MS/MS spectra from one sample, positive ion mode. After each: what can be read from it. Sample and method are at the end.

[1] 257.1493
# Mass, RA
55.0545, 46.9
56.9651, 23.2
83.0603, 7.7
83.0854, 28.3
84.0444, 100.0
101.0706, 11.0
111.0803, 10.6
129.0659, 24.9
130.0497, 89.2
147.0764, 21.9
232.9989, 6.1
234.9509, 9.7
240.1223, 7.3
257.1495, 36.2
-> Likely formula C12H20N2O4 ([M+H]+, ion C12H21N2O4+). Likely class: Carboxylic acids and derivatives. (p = 0.93). RT = 6.1 min.
Chance of each structure for C12H20N2O4 [M+H]+: 5-amino-2-(hept-2-enoylamino)-5-oxopentanoic acid, CCCCC=CC(=O)NC(CCC(N)=O)C(=O)O (in silico): 0.06 | N(2)-[(2E)-3-methylhex-2-enoyl]-glutamine, CCCC(C)=CC(=O)NC(CCC(N)=O)C(=O)O: 0.04 | other: 0.90
Fragment ions: m/z 55.0545 C4H7+ | m/z 83.0603 C4H7N2+ | m/z 83.0854 C6H11+ | m/z 84.0444 C4H6NO+ | m/z 101.0706 C4H9N2O+ | m/z 111.0803 C7H11O+ | m/z 129.0659 C5H9N2O2+ | m/z 130.0497 C5H8NO3+ | m/z 147.0764 C5H11N2O3+ | m/z 240.1223 C12H18NO4+ (NH3 lost) | m/z 257.1495 C12H21N2O4+ (precursor)

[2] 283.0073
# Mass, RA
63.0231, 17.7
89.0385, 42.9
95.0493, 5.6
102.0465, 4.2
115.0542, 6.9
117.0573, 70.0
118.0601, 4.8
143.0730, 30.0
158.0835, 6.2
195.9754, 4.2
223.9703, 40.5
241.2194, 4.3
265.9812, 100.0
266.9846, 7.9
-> Likely formula C11H11BrN2O2 ([M+H]+, ion C11H12BrN2O2+). Likely class: Indoles and derivatives. (p = 0.99). RT = 6.2 min.
Chance of each structure for C11H11BrN2O2 [M+H]+: 2-amino-3-(6-bromo-1H-indol-3-yl)propanoic acid, NC(Cc1c[nH]c2cc(Br)ccc12)C(=O)O: 0.33 | 5-Bromo-tryptophan, NC(Cc1c[nH]c2ccc(Br)cc12)C(=O)O: 0.22 | other: 0.45
Fragment ions: m/z 63.0231 C5H3+ | m/z 89.0385 C7H5+ | m/z 95.0493 C6H7O+ | m/z 115.0542 C9H7+ | m/z 117.0573 C8H7N+• | m/z 143.0730 C10H9N+• | m/z 195.9754 C8H7BrN+ (C3H5NO2 lost) | m/z 223.9703 C9H7BrNO+ (C2H5NO lost) | m/z 265.9812 C11H9BrNO2+ (NH3 lost)

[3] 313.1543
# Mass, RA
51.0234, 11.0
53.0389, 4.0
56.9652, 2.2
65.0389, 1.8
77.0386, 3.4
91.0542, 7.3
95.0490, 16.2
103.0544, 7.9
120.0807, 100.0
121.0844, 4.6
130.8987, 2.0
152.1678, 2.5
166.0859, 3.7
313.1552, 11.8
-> Neutral formula C18H20N2O3 ([M+H]+); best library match Phe-Phe, SMILES NC(Cc1ccccc1)C(=O)NC(Cc1ccccc1)C(=O)O. (Carboxylic acids and derivatives). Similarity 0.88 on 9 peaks. RT = 6.3 min.
Fragment ions: m/z 51.0234 C4H3+ | m/z 53.0389 C4H5+ | m/z 65.0389 C5H5+ | m/z 77.0386 C6H5+ phenyl | m/z 91.0542 C7H7+ benzyl/tropylium | m/z 95.0490 C6H7O+ | m/z 103.0544 C8H7+ | m/z 120.0807 C8H10N+ phenylalanine immonium | m/z 166.0859 C9H12NO2+ from *NC(Cc1ccccc1)C(=O)O | m/z 313.1552 C18H21N2O3+ (precursor)

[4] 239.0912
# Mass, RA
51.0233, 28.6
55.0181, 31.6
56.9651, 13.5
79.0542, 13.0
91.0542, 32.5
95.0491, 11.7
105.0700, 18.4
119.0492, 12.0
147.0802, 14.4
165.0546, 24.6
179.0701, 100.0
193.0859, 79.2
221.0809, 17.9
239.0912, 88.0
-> Likely formula C12H14O5 ([M+H]+, ion C12H15O5+). (p = 0.87). RT = 6.4 min.
Chance of each structure for C12H14O5 [M+H]+: 3-carboxy-4-methyl-5-propylene-2-furanpropanoic acid, CC=Cc1oc(CCC(=O)O)c(C(=O)O)c1C: 0.25 | 3,4-dimethyl-5-carboxyethyl-2-furanacrylic acid, Cc1c(C=CC(=O)O)oc(CCC(=O)O)c1C: 0.03 | other: 0.72
Fragment ions: m/z 51.0233 C4H3+ | m/z 55.0181 C3H3O+ | m/z 79.0542 C6H7+ | m/z 91.0542 C7H7+ | m/z 95.0491 C6H7O+ | m/z 105.0700 C8H9+ | m/z 119.0492 C8H7O+ | m/z 147.0802 C10H11O+ (C2H4O4 lost) | m/z 165.0546 C9H9O3+ (C3H6O2 lost) | m/z 179.0701 C10H11O3+ (C2H4O2 lost) | m/z 193.0859 C11H13O3+ (CH2O2 lost) | m/z 221.0809 C12H13O4+ (H2O lost) | m/z 239.0912 C12H15O5+ (precursor)

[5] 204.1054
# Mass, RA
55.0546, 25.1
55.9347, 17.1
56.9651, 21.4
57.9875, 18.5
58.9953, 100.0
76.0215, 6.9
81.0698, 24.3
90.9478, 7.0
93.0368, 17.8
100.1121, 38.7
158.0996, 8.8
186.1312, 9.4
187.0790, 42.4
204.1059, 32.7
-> Likely formula C9H17NO2S ([M+H]+, ion C9H18NO2S+). Likely class: Carboxylic acids and derivatives. (p = 0.95). RT = 6.4 min.
Chance of each structure for C9H17NO2S [M+H]+: 2-pentyl-1,3-thiazolidine-4-carboxylic acid, CCCCCC1NC(C(=O)O)CS1: 0.28 | 2-pentan-2-yl-1,3-thiazolidine-4-carboxylic acid, CCCC(C)C1NC(C(=O)O)CS1: 0.07 | other: 0.65
Fragment ions: m/z 55.0546 C4H7+ | m/z 58.9953 C2H3S+ | m/z 76.0215 C2H6NS+ | m/z 81.0698 C6H9+ | m/z 93.0368 C3H9OS+ | m/z 100.1121 C6H14N+ | m/z 158.0996 C8H16NS+ (CH2O2 lost) | m/z 187.0790 C9H15O2S+ (NH3 lost) | m/z 204.1059 C9H18NO2S+ (precursor)

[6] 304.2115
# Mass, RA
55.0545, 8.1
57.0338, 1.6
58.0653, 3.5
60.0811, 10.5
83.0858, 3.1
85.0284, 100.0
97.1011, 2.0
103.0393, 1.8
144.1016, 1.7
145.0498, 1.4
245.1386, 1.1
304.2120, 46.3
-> Lipid: CAR 8:0;O (C15H29NO5, [M+H]+). RT = 6.6 min.
Fragment ions: m/z 55.0545 C4H7+ | m/z 60.0811 C3H10N+ | m/z 85.0284 C4H5O2+ | m/z 304.2120 C15H30NO5+ (precursor)

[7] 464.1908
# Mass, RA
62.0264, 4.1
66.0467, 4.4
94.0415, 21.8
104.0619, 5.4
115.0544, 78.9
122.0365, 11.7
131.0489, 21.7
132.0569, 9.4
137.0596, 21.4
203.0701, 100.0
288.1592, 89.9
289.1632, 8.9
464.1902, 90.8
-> Likely formula C23H29NO9 ([M+H]+, ion C23H30NO9+). Likely class: Organooxygen compounds. (p = 0.93). RT = 7.4 min.
Chance of each structure for C23H29NO9 [M+H]+: COc1cc(C=CC=CC(=O)N2CCCCC2)ccc1OC1OC(C(=O)O)C(O)C(O)C1O (in silico): 0.22 | other: 0.78
Fragment ions: m/z 94.0415 C6H6O+• | m/z 115.0544 C9H7+ | m/z 122.0365 C7H6O2+• | m/z 131.0489 C9H7O+ | m/z 137.0596 C8H9O2+ | m/z 203.0701 C12H11O3+ | m/z 288.1592 C17H22NO3+ | m/z 464.1902 C23H30NO9+ (precursor)

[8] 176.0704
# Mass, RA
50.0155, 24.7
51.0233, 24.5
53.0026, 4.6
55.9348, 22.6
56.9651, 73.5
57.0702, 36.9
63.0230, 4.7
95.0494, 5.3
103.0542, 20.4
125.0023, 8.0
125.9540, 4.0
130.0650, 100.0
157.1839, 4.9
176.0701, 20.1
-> Likely formula C10H9NO2 ([M+H]+, ion C10H10NO2+). (p = 0.97). RT = 8.0 min.
Chance of each structure for C10H9NO2 [M+H]+: Indole-3-acetic acid, O=C(O)Cc1c[nH]c2ccccc12: 0.39 | other: 0.61
Fragment ions: m/z 50.0155 C4H2+• | m/z 51.0233 C4H3+ | m/z 53.0026 C3HO+ | m/z 63.0230 C5H3+ | m/z 95.0494 C6H7O+ (C4H3NO lost) | m/z 103.0542 C8H7+ (C2H3NO2 lost) | m/z 130.0650 C9H8N+ (CH2O2 lost) | m/z 176.0701 C10H10NO2+ (precursor)

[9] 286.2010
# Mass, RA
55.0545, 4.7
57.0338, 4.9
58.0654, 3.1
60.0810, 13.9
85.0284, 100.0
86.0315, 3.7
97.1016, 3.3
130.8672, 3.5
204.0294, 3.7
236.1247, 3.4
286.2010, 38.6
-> Ion formula C15H28NO4+; adduct and structure open. Likely class: Fatty Acyls. (p = 1.00). RT = 8.0 min.
Fragment ions: m/z 55.0545 C4H7+ | m/z 57.0338 C3H5O+ | m/z 60.0810 C3H10N+ | m/z 85.0284 C4H5O2+ | m/z 286.2010 C15H28NO4+ (precursor)

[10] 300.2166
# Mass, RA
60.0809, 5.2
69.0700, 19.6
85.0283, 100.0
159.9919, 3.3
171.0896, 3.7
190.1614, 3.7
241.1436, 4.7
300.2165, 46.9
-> acylcarnitine; CAR 9:1; C16H29NO4; [M+H]+. RT = 8.0 min.
Fragment ions: m/z 60.0809 C3H10N+ | m/z 69.0700 C5H9+ | m/z 85.0283 C4H5O2+ | m/z 241.1436 C13H21O4+ (C3H9N lost) | m/z 300.2165 C16H30NO4+ (precursor)

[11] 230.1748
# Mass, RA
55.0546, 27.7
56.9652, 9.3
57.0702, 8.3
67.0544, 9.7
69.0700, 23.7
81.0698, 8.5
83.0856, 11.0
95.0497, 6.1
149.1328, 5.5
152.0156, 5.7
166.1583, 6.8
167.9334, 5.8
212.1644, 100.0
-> Likely formula C12H23NO3 ([M+H]+, ion C12H24NO3+). (p = 0.95). RT = 8.2 min.
Fragment ions: m/z 55.0546 C4H7+ | m/z 57.0702 C4H9+ | m/z 67.0544 C5H7+ | m/z 69.0700 C5H9+ | m/z 81.0698 C6H9+ | m/z 83.0856 C6H11+ | m/z 95.0497 C6H7O+ | m/z 149.1328 C11H17+ (CH7NO3 lost) | m/z 166.1583 C11H20N+ (CH2O2 + H2O lost) | m/z 212.1644 C12H22NO2+ (H2O lost)

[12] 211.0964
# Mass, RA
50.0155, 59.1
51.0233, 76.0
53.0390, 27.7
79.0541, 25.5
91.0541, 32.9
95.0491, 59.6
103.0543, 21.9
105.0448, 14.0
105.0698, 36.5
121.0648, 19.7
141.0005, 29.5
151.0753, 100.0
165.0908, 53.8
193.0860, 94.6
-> Formula C11H14O4 ([M+H]+), rings plus double bonds: 5. No structure assigned. RT = 8.2 min.
Fragment ions: m/z 50.0155 C4H2+• | m/z 51.0233 C4H3+ | m/z 53.0390 C4H5+ | m/z 79.0541 C6H7+ | m/z 91.0541 C7H7+ | m/z 95.0491 C6H7O+ | m/z 103.0543 C8H7+ | m/z 105.0698 C8H9+ | m/z 121.0648 C8H9O+ (C3H6O3 lost) | m/z 151.0753 C9H11O2+ (C2H4O2 lost) | m/z 165.0908 C10H13O2+ (CH2O2 lost) | m/z 193.0860 C11H13O3+ (H2O lost)

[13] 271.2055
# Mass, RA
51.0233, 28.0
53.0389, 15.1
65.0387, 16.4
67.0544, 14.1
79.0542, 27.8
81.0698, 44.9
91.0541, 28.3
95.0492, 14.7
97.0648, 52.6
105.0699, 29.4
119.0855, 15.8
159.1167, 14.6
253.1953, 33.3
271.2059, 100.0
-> Ion formula C19H27O+; adduct and structure open. Likely class: Steroids and steroid derivatives. (p = 1.00). RT = 8.3 min.
Chance of each structure for C19H26O [M+H]+: CC12CCC3C(C=CC4=CCCCC43C)C1CCC2=O: 0.26 | other: 0.74
Fragment ions: m/z 51.0233 C4H3+ | m/z 53.0389 C4H5+ | m/z 65.0387 C5H5+ | m/z 67.0544 C5H7+ | m/z 79.0542 C6H7+ | m/z 81.0698 C6H9+ | m/z 91.0541 C7H7+ | m/z 95.0492 C6H7O+ | m/z 97.0648 C6H9O+ | m/z 105.0699 C8H9+ | m/z 119.0855 C9H11+ | m/z 159.1167 C12H15+ | m/z 253.1953 C19H25+ (H2O lost) | m/z 271.2059 C19H27O+ (precursor)

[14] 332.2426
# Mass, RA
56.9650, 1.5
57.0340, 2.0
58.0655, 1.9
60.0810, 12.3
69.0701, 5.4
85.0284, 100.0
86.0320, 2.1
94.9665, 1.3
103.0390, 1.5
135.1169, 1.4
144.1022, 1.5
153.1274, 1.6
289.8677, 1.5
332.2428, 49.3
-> Lipid: CAR 10:0;O (C17H33NO5, [M+H]+). RT = 8.3 min.
Fragment ions: m/z 60.0810 C3H10N+ | m/z 69.0701 C5H9+ | m/z 85.0284 C4H5O2+ | m/z 332.2428 C17H34NO5+ (precursor)

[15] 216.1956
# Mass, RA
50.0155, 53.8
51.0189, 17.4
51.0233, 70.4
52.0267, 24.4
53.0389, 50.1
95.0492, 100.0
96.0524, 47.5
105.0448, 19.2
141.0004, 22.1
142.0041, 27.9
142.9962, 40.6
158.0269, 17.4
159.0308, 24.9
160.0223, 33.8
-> Ion formula C12H26NO2+; adduct and structure open. Another ion of the same compound would help confirm this. (p = 0.95). RT = 8.5 min.
Fragment ions: m/z 50.0155 C4H2+• | m/z 51.0233 C4H3+ | m/z 53.0389 C4H5+ | m/z 95.0492 C6H7O+

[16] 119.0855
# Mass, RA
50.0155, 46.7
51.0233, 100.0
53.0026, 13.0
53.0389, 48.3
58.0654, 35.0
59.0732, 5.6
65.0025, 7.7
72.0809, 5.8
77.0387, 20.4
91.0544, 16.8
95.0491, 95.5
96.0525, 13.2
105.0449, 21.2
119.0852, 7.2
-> Ion formula C9H11+; adduct and structure open. (p = 0.98). RT = 8.5 min.
Fragment ions: m/z 50.0155 C4H2+• | m/z 51.0233 C4H3+ (C5H8 lost) | m/z 53.0389 C4H5+ (C5H6 lost) | m/z 77.0387 C6H5+ (C3H6 lost) | m/z 91.0544 C7H7+ (C2H4 lost) | m/z 119.0852 C9H11+ (precursor)

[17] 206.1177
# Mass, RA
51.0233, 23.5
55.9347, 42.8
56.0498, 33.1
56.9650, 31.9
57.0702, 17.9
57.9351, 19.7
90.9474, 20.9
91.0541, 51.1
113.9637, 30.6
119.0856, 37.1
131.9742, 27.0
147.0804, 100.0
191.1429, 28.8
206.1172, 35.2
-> Ion formula C12H16NO2+; adduct and structure open. (p = 0.98). RT = 8.7 min.
Fragment ions: m/z 51.0233 C4H3+ | m/z 56.0498 C3H6N+ | m/z 57.0702 C4H9+ | m/z 91.0541 C7H7+ | m/z 119.0856 C9H11+ (C3H5NO2 lost) | m/z 147.0804 C10H11O+ (C2H5NO lost) | m/z 206.1172 C12H16NO2+ (precursor)

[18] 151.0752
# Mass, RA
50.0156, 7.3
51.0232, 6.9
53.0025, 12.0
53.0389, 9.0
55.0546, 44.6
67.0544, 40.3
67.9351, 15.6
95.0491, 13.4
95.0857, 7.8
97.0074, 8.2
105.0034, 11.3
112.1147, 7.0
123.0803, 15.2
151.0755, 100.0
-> Ion formula C9H11O2+; adduct and structure open. (p = 0.99). RT = 8.8 min.
Fragment ions: m/z 50.0156 C4H2+• | m/z 51.0232 C4H3+ | m/z 53.0025 C3HO+ (C6H10O lost) | m/z 53.0389 C4H5+ (C5H6O2 lost) | m/z 55.0546 C4H7+ (C5H4O2 lost) | m/z 67.0544 C5H7+ (C4H4O2 lost) | m/z 95.0491 C6H7O+ (C3H4O lost) | m/z 95.0857 C7H11+ (C2O2 lost) | m/z 123.0803 C8H11O+ (CO lost) | m/z 151.0755 C9H11O2+ (precursor)

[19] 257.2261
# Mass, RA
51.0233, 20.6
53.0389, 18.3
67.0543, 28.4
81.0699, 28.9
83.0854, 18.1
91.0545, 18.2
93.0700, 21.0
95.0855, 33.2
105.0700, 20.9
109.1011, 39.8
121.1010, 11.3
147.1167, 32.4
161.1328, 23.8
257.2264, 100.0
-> Ion formula C19H29+; adduct and structure open. Likely class: Steroids and steroid derivatives. (p = 1.00). RT = 8.8 min.
Chance of each structure: Androstane-3,17-diol, CC12CCC3C(CCC4CC(O)CCC43C)C1CCC2O as [M+H-2H2O]+: 0.20 | CC12C=CCC1C1CC=C3CCCCC3(C)C1CC2 as [M+H]+: 0.12 | Androstenol, CC12C=CCC1C1CCC3CC(O)CCC3(C)C1CC2 as [M+H-H2O]+: 0.09 | CC12CCCC=C1CCC1C2CCC2(C)C(O)CCC12 as [M+H-H2O]+: 0.06 | CC12CCCC1C1C(O)C=C3CCCCC3(C)C1CC2 as [M+H-H2O]+: 0.05 | other: 0.48
Fragment ions: m/z 51.0233 C4H3+ | m/z 53.0389 C4H5+ | m/z 67.0543 C5H7+ | m/z 81.0699 C6H9+ | m/z 83.0854 C6H11+ | m/z 91.0545 C7H7+ | m/z 93.0700 C7H9+ | m/z 95.0855 C7H11+ | m/z 105.0700 C8H9+ | m/z 109.1011 C8H13+ | m/z 121.1010 C9H13+ | m/z 147.1167 C11H15+ | m/z 161.1328 C12H17+ (C7H12 lost) | m/z 257.2264 C19H29+ (precursor)

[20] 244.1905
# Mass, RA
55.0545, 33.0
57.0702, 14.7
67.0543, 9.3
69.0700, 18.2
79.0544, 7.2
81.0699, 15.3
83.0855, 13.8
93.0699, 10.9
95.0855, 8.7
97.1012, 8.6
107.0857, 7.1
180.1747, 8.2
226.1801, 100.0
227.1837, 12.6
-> Likely formula C13H25NO3 ([M+H]+, ion C13H26NO3+). Likely class: Fatty Acyls. (p = 0.99). RT = 8.9 min.
Fragment ions: m/z 55.0545 C4H7+ | m/z 57.0702 C4H9+ | m/z 67.0543 C5H7+ | m/z 69.0700 C5H9+ | m/z 79.0544 C6H7+ | m/z 81.0699 C6H9+ | m/z 83.0855 C6H11+ | m/z 93.0699 C7H9+ | m/z 95.0855 C7H11+ | m/z 97.1012 C7H13+ | m/z 107.0857 C8H11+ | m/z 180.1747 C12H22N+ (CH2O2 + H2O lost) | m/z 226.1801 C13H24NO2+ (H2O lost)

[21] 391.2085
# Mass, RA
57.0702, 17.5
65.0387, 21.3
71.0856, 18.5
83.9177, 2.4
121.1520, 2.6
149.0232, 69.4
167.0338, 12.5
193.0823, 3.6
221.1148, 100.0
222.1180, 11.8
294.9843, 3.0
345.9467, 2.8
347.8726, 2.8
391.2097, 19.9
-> Likely formula C20H32O6 ([M+Na]+, ion C20H32NaO6+). (p = 0.92). RT = 9.0 min.
Fragment ions: m/z 57.0702 C4H9+ | m/z 65.0387 C5H5+ | m/z 71.0856 C5H11+ | m/z 149.0232 C8H5O3+ | m/z 167.0338 C8H7O4+ | m/z 221.1148 C11H18NaO3+ | m/z 391.2097 C20H32NaO6+ (precursor)

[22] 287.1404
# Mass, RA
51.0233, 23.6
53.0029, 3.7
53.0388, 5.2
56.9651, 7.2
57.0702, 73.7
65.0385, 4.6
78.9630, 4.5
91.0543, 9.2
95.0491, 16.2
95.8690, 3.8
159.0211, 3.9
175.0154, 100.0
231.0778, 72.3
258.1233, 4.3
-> Likely formula C14H23O4P ([M+H]+, ion C14H24O4P+). (p = 0.99). RT = 9.0 min.
Chance of each structure for C14H23O4P [M+H]+: (2,4-ditert-butylphenyl) dihydrogen phosphate, CC(C)(C)c1ccc(OP(=O)(O)O)c(C(C)(C)C)c1: 0.33 | (3,5-ditert-butylphenyl) dihydrogen phosphate, CC(C)(C)c1cc(OP(=O)(O)O)cc(C(C)(C)C)c1: 0.05 | other: 0.62
Fragment ions: m/z 51.0233 C4H3+ | m/z 53.0388 C4H5+ | m/z 57.0702 C4H9+ | m/z 65.0385 C5H5+ | m/z 91.0543 C7H7+ | m/z 95.0491 C6H7O+ | m/z 175.0154 C6H8O4P+ | m/z 231.0778 C10H16O4P+ (C4H8 lost)

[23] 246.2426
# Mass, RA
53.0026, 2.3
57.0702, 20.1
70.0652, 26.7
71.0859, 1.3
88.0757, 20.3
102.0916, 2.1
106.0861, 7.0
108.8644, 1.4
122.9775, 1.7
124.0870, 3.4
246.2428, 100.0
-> Ion formula C14H32NO2+; adduct and structure open. (p = 1.00). RT = 9.1 min.
Fragment ions: m/z 57.0702 C4H9+ | m/z 71.0859 C5H11+ | m/z 246.2428 C14H32NO2+ (precursor)

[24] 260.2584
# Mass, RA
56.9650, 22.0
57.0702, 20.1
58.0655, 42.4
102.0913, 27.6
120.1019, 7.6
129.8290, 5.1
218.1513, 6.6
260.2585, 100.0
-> Ion formula C15H34NO2+; adduct and structure open. (p = 1.00). RT = 9.2 min.
Fragment ions: m/z 57.0702 C4H9+ | m/z 58.0655 C3H8N+ | m/z 102.0913 C5H12NO+ | m/z 120.1019 C5H14NO2+ | m/z 260.2585 C15H34NO2+ (precursor)

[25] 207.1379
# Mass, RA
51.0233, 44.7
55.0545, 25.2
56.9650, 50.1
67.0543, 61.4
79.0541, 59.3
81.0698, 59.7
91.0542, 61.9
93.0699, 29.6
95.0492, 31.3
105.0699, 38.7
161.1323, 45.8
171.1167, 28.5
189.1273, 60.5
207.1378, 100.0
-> Ion formula C13H19O2+; adduct and structure open. (p = 0.99). RT = 9.2 min.
Fragment ions: m/z 51.0233 C4H3+ | m/z 55.0545 C4H7+ | m/z 67.0543 C5H7+ | m/z 79.0541 C6H7+ | m/z 81.0698 C6H9+ | m/z 91.0542 C7H7+ | m/z 93.0699 C7H9+ | m/z 95.0492 C6H7O+ | m/z 105.0699 C8H9+ | m/z 161.1323 C12H17+ (CH2O2 lost) | m/z 171.1167 C13H15+ (2 H2O lost) | m/z 189.1273 C13H17O+ (H2O lost) | m/z 207.1378 C13H19O2+ (precursor)

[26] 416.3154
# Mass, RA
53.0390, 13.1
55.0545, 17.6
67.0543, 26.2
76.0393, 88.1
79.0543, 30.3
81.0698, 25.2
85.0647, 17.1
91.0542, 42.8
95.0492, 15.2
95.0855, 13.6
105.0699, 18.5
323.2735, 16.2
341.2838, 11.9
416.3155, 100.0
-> Ion formula C26H42NO3+; adduct and structure open. Likely class: Steroids and steroid derivatives. (p = 1.00). RT = 9.3 min.
Fragment ions: m/z 53.0390 C4H5+ | m/z 55.0545 C4H7+ | m/z 67.0543 C5H7+ | m/z 76.0393 C2H6NO2+ | m/z 79.0543 C6H7+ | m/z 81.0698 C6H9+ | m/z 85.0647 C5H9O+ | m/z 91.0542 C7H7+ | m/z 95.0492 C6H7O+ | m/z 95.0855 C7H11+ | m/z 105.0699 C8H9+ | m/z 323.2735 C24H35+ (C2H7NO3 lost) | m/z 341.2838 C24H37O+ (C2H5NO2 lost) | m/z 416.3155 C26H42NO3+ (precursor)

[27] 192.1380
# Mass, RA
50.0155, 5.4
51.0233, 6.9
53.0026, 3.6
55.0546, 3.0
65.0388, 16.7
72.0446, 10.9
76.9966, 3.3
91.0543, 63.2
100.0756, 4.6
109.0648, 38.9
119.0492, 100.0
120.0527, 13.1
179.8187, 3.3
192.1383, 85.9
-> Neutral formula C12H17NO ([M+H]+); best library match DEET, SMILES CCN(CC)C(=O)c1cccc(C)c1. (Benzenoids > Benzene and substituted derivatives). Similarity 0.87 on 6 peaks. RT = 9.6 min.
Fragment ions: m/z 65.0388 C5H5+ | m/z 72.0446 C3H6NO+ | m/z 91.0543 C7H7+ from *c1cccc(C)c1 | m/z 100.0756 C5H10NO+ from *C(=O)N(CC)CC | m/z 109.0648 C7H9O+ (C5H9N lost) | m/z 119.0492 C8H7O+ from *C(=O)c1cccc(C)c1 | m/z 192.1383 C12H18NO+ (precursor)

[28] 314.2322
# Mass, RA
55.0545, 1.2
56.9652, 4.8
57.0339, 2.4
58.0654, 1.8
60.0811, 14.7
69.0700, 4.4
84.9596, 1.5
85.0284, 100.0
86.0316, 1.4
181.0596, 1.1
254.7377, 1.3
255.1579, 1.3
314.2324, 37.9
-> Lipid: CAR 10:1 (C17H31NO4, [M+H]+). The chain is known only by its carbons and double bonds. RT = 9.6 min.
Fragment ions: m/z 60.0811 C3H10N+ | m/z 69.0700 C5H9+ | m/z 85.0284 C4H5O2+ | m/z 314.2324 C17H32NO4+ (precursor)

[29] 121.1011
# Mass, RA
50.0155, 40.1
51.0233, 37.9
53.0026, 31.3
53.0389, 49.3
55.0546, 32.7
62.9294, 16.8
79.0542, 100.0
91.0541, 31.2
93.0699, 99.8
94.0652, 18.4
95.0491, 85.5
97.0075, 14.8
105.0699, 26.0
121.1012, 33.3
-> Ion formula C9H13+; adduct and structure open. (p = 0.99). RT = 9.9 min.
Chance of each structure for C9H14O [M+H-H2O]+: 5-prop-1-en-2-ylcyclohex-2-en-1-ol, C=C(C)C1CC=CC(O)C1: 0.08 | cyclonona-2,6-dien-1-ol, OC1C=CCCC=CCC1: 0.05 | 2,6-dimethylhept-5-en-3-yn-2-ol, CC(C)=CC#CC(C)(C)O: 0.05 | 2-methylocta-3,5,7-trien-2-ol, C=CC=CC=CC(C)(C)O: 0.05 | nona-3,5,7-trien-2-ol, CC=CC=CC=CC(C)O: 0.05 | other: 0.72
Fragment ions: m/z 50.0155 C4H2+• | m/z 51.0233 C4H3+ (C5H10 lost) | m/z 53.0389 C4H5+ (C5H8 lost) | m/z 55.0546 C4H7+ (C5H6 lost) | m/z 79.0542 C6H7+ (C3H6 lost) | m/z 91.0541 C7H7+ (C2H6 lost) | m/z 93.0699 C7H9+ (C2H4 lost) | m/z 105.0699 C8H9+ (CH4 lost) | m/z 121.1012 C9H13+ (precursor)

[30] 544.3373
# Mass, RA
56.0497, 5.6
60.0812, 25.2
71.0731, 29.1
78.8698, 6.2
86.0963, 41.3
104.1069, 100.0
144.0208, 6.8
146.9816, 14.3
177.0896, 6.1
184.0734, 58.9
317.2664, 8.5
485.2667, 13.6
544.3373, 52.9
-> Lipid LPC 20:4 (C28H50NO7P, [M+H]+); chains and positions are not fixed. (p = 0.90). RT = 9.9 min.
Fragment ions: m/z 56.0497 C3H6N+ | m/z 60.0812 C3H10N+ | m/z 86.0963 C5H12N+ | m/z 104.1069 C5H14NO+ | m/z 184.0734 C5H15NO4P+ | m/z 485.2667 C25H42O7P+ (C3H9N lost) | m/z 544.3373 C28H51NO7P+ (precursor)

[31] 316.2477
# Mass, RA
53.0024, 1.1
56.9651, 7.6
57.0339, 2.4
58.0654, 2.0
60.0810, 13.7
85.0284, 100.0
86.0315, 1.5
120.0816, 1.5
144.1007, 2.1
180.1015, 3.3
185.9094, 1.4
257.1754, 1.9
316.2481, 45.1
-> CAR 10:0, C17H33NO4, [M+H]+; acylcarnitine by its class-specific fragments. The spectrum gives chain length, not branching or attachment site. RT = 10.0 min.
Fragment ions: m/z 60.0810 C3H10N+ | m/z 85.0284 C4H5O2+ | m/z 316.2481 C17H34NO4+ (precursor)

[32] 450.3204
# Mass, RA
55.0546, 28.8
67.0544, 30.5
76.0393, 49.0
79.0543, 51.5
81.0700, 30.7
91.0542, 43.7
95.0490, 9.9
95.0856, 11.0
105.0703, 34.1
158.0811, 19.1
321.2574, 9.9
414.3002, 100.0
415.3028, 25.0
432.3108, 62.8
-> Ion formula C26H44NO5+; adduct and structure open. Likely class: Steroids and steroid derivatives. (p = 1.00). RT = 10.1 min.
Fragment ions: m/z 55.0546 C4H7+ | m/z 67.0544 C5H7+ | m/z 76.0393 C2H6NO2+ | m/z 79.0543 C6H7+ | m/z 81.0700 C6H9+ | m/z 91.0542 C7H7+ | m/z 95.0490 C6H7O+ | m/z 95.0856 C7H11+ | m/z 105.0703 C8H9+ | m/z 158.0811 C7H12NO3+ | m/z 321.2574 C24H33+ | m/z 414.3002 C26H40NO3+ (2 H2O lost) | m/z 432.3108 C26H42NO4+ (H2O lost)

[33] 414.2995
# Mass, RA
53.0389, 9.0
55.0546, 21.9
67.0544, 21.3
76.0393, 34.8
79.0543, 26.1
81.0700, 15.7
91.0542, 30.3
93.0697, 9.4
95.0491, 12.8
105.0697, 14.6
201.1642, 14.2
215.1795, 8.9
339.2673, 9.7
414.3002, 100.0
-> Ion formula C26H40NO3+; adduct and structure open. Likely class: Steroids and steroid derivatives. (p = 1.00). RT = 10.1 min.
Fragment ions: m/z 53.0389 C4H5+ | m/z 55.0546 C4H7+ | m/z 67.0544 C5H7+ | m/z 76.0393 C2H6NO2+ | m/z 79.0543 C6H7+ | m/z 81.0700 C6H9+ | m/z 91.0542 C7H7+ | m/z 93.0697 C7H9+ | m/z 95.0491 C6H7O+ | m/z 105.0697 C8H9+ | m/z 201.1642 C15H21+ | m/z 215.1795 C16H23+ | m/z 339.2673 C24H35O+ (C2H5NO2 lost) | m/z 414.3002 C26H40NO3+ (precursor)

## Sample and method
Organism: Homo sapiens
Acquired on: Q Exactive
Study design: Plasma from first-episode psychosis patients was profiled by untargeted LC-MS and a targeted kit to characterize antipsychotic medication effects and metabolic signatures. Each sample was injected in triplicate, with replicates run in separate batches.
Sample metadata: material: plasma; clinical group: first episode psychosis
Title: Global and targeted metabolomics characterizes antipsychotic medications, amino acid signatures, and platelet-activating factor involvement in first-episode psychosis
